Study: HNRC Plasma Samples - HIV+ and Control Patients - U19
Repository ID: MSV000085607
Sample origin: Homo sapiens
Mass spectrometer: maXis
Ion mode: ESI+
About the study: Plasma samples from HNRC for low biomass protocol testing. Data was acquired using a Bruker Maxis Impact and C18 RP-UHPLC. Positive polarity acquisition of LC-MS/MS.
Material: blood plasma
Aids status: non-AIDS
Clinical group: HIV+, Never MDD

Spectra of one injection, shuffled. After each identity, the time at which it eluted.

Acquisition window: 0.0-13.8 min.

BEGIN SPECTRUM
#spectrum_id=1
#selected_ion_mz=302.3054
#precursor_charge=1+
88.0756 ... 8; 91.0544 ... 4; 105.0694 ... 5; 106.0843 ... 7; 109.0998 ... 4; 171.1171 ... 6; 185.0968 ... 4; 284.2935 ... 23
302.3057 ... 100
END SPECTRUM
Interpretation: Ion formula C18H40NO2+; adduct and structure open. Estimated probability 1.00. Retention 6.4 min.
Assigned peaks: 284.2935 = C18H38NO+ loss of H2O | 302.3057 = C18H40NO2+ (precursor)

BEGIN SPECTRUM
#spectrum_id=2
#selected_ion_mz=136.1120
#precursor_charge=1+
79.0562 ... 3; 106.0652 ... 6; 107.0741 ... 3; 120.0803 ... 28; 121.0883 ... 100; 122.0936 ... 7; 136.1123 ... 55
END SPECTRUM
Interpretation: Ion formula C9H14N+; adduct and structure open. Estimated probability 1.00. Retention 13.1 min.
Assigned peaks: 106.0652 = C7H8N+ loss of C2H6 | 120.0803 = C8H10N+ loss of CH4 | 121.0883 = C8H11N+• | 136.1123 = C9H14N+ (precursor)

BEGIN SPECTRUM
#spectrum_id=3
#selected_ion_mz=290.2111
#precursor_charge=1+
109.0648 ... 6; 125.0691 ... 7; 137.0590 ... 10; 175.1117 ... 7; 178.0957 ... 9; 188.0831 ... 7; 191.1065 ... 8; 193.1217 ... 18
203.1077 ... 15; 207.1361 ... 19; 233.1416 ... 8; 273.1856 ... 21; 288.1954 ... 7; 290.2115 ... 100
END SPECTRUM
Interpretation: Ion formula C18H28NO2+; adduct and structure open. Estimated probability 0.95. Retention 13.1 min.
Assigned peaks: 109.0648 = C7H9O+ loss of C11H19NO | 137.0590 = C8H9O2+ loss of C10H19N | 175.1117 = C12H15O+ loss of C6H13NO | 188.0831 = C12H12O2+• | 191.1065 = C12H15O2+ loss of C6H13N | 193.1217 = C12H17O2+ loss of C6H11N | 233.1416 = C14H19NO2+• | 273.1856 = C18H25O2+ loss of NH3 | 290.2115 = C18H28NO2+ (precursor)

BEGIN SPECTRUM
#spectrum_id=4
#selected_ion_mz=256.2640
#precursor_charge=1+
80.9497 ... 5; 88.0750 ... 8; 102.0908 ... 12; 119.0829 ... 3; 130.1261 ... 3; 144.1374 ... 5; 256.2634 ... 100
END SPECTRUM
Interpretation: Likely formula C16H33NO ([M+H]+, ion C16H34NO+). Estimated probability 0.94. Retention 8.3 min.
Assigned peaks: 88.0750 = C4H10NO+ loss of C12H24 | 102.0908 = C5H12NO+ loss of C11H22 | 144.1374 = C8H18NO+ loss of C8H16 | 256.2634 = C16H34NO+ (precursor)

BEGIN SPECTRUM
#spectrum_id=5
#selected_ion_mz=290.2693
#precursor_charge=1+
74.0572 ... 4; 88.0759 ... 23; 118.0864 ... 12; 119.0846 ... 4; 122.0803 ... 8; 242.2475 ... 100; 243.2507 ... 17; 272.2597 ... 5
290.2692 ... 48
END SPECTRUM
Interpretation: Likely formula C16H35NO3 ([M+H]+, ion C16H36NO3+). Estimated probability 0.81. Retention 5.8 min.
Assigned peaks: 88.0759 = C4H10NO+ | 118.0864 = C5H12NO2+ loss of C11H24O | 119.0846 = C9H11+ loss of C7H25NO3 | 122.0803 = C4H12NO3+ loss of C12H24 | 242.2475 = C15H32NO+ loss of CH4O2 | 290.2692 = C16H36NO3+ (precursor)
Ranked candidates for C16H35NO3 [M+H]+: 46% N,N-bis(2-hydroxyethyl)dodecan-1-amine oxide, CCCCCCCCCCCC[N+]([O-])(CCO)CCO | 54% none of these

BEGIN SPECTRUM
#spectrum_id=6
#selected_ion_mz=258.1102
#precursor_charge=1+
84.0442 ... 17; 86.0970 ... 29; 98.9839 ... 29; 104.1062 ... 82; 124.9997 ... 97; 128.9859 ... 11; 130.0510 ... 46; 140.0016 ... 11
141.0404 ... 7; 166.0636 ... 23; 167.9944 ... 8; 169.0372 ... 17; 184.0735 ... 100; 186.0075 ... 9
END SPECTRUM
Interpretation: Ion formula C8H21NO6P+; adduct and structure open. Estimated probability 1.00. Retention 0.3 min.
Assigned peaks: 84.0442 = C4H6NO+ loss of C4H15O5P | 86.0970 = C5H12N+ loss of C3H9O6P | 98.9839 = H4O4P+ loss of C8H17NO2 | 104.1062 = C5H14NO+ loss of C3H7O5P | 124.9997 = C2H6O4P+ loss of C6H15NO2 | 184.0735 = C5H15NO4P+ loss of C3H6O2
